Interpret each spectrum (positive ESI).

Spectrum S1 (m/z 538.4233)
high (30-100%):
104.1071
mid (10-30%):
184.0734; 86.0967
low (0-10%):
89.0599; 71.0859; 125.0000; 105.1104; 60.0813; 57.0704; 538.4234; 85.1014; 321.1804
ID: Composition C28H61NO6P+; not identified further. Likely class: Glycerophospholipids. (p = 1.00). It comes off at 6.3 min.
Peaks: 57.0704 C4H9+; 60.0813 C3H10N+; 71.0859 C5H11+; 86.0967 C5H12N+; 104.1071 C5H14NO+; 125.0000 C2H6O4P+; 184.0734 C5H15NO4P+; 538.4234 C28H61NO6P+ precursor

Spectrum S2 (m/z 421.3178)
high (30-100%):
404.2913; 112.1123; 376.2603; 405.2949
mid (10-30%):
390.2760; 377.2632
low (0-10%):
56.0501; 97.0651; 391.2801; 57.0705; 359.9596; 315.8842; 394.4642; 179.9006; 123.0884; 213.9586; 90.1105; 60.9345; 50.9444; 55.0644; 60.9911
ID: Composition C23H41N4O3+; not identified further. (p = 0.90). It comes off at 4.7 min.
Peaks: 56.0501 C3H6N+; 57.0705 C4H9+; 97.0651 C6H9O+; 112.1123 C7H14N+; 376.2603 C21H34N3O3+ (loss of C2H7N); 390.2760 C22H36N3O3+ (loss of CH5N); 404.2913 C23H38N3O3+ (loss of NH3)

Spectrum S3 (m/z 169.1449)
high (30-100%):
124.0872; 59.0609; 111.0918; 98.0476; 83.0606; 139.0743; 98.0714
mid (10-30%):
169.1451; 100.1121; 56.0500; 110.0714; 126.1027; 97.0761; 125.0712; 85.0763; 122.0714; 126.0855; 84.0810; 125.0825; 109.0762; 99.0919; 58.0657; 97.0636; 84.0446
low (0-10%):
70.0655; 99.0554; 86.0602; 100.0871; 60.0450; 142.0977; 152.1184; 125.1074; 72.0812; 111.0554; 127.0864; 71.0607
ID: Composition C8H17N4+; not identified further. (p = 0.99). It comes off at 7.3 min.
Peaks: 56.0500 C3H6N+ (loss of C5H11N3); 58.0657 C3H8N+ (loss of C5H9N3); 59.0609 C2H7N2+ (loss of C6H10N2); 70.0655 C4H8N+ (loss of C4H9N3); 71.0607 C3H7N2+ (loss of C5H10N2); 72.0812 C4H10N+ (loss of C4H7N3); 83.0606 C4H7N2+ (loss of C4H10N2); 84.0810 C5H10N+ (loss of C3H7N3); 85.0763 C4H9N2+ (loss of C4H8N2); 97.0761 C5H9N2+ (loss of C3H8N2); 98.0714 C4H8N3+ (loss of C4H9N); 99.0919 C5H11N2+ (loss of C3H6N2); 100.0871 C4H10N3+ (loss of C4H7N); 100.1121 C6H14N+ (loss of C2H3N3); 109.0762 C6H9N2+ (loss of C2H8N2); 110.0714 C5H8N3+ (loss of C3H9N); 111.0918 C6H11N2+ (loss of C2H6N2); 124.0872 C6H10N3+ (loss of C2H7N); 125.0825 C5H9N4+ (loss of C3H8); 125.1074 C7H13N2+ (loss of CH4N2); 126.1027 C6H12N3+ (loss of C2H5N); 152.1184 C8H14N3+ (loss of NH3); 169.1451 C8H17N4+ precursor

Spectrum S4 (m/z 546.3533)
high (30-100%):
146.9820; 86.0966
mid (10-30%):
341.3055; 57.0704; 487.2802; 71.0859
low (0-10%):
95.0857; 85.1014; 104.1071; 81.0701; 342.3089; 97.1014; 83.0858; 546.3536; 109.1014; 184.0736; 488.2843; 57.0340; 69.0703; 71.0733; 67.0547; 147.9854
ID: Composition C26H54NNaO7P+; not identified further. Likely class: Glycerophospholipids. (p = 1.00). It comes off at 5.5 min.
Peaks: 57.0704 C4H9+; 71.0859 C5H11+; 81.0701 C6H9+; 85.1014 C6H13+; 86.0966 C5H12N+; 95.0857 C7H11+; 97.1014 C7H13+; 104.1071 C5H14NO+; 146.9820 C2H5NaO4P+; 341.3055 C21H41O3+; 487.2802 C23H45NaO7P+ (loss of C3H9N); 546.3536 C26H54NNaO7P+ precursor

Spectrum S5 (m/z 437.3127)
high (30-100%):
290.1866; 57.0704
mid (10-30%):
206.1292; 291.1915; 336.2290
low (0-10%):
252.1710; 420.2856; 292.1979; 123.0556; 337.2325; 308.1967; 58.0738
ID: Ion formula probably C23H41N4O4+. (p = 0.73). It comes off at 4.8 min.
Peaks: 57.0704 C4H9+; 123.0556 C6H7N2O+; 206.1292 C11H16N3O+; 252.1710 C13H22N3O2+ (loss of C10H19NO2); 290.1866 C16H24N3O2+ (loss of C7H17NO2); 336.2290 C18H30N3O3+ (loss of C5H11NO); 420.2856 C23H38N3O4+ (loss of NH3)

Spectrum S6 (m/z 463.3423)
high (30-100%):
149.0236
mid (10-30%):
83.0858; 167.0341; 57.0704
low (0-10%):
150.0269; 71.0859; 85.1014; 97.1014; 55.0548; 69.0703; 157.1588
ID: Composition C28H47O5+; not identified further. (p = 0.99). It comes off at 7.0 min.
Peaks: 55.0548 C4H7+; 57.0704 C4H9+; 69.0703 C5H9+; 71.0859 C5H11+; 83.0858 C6H11+; 85.1014 C6H13+; 97.1014 C7H13+; 149.0236 C8H5O3+; 167.0341 C8H7O4+

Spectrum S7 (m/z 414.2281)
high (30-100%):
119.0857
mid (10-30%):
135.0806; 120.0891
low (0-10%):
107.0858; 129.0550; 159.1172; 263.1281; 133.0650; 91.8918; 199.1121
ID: C24H32NO5+; most likely C24H28O5 as [M+NH4]+. No structure assigned. (p = 0.93). It comes off at 5.5 min.
Peaks: 107.0858 C8H11+; 119.0857 C9H11+; 129.0550 C6H9O3+; 135.0806 C9H11O+

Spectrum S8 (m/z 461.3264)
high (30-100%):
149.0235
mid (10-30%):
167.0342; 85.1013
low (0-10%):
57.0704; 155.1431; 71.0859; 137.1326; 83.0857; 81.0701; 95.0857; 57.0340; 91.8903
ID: Composition C28H45O5+; not identified further. (p = 0.98). It comes off at 7.1 min.
Peaks: 57.0704 C4H9+; 71.0859 C5H11+; 83.0857 C6H11+; 85.1013 C6H13+; 137.1326 C10H17+; 149.0235 C8H5O3+; 155.1431 C10H19O+; 167.0342 C8H7O4+

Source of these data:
Organism: Mus musculus
Instrument: Q Exactive
Run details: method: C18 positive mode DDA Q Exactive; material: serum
Dataset: Maternal Infant Mouse Antibiotics
Repository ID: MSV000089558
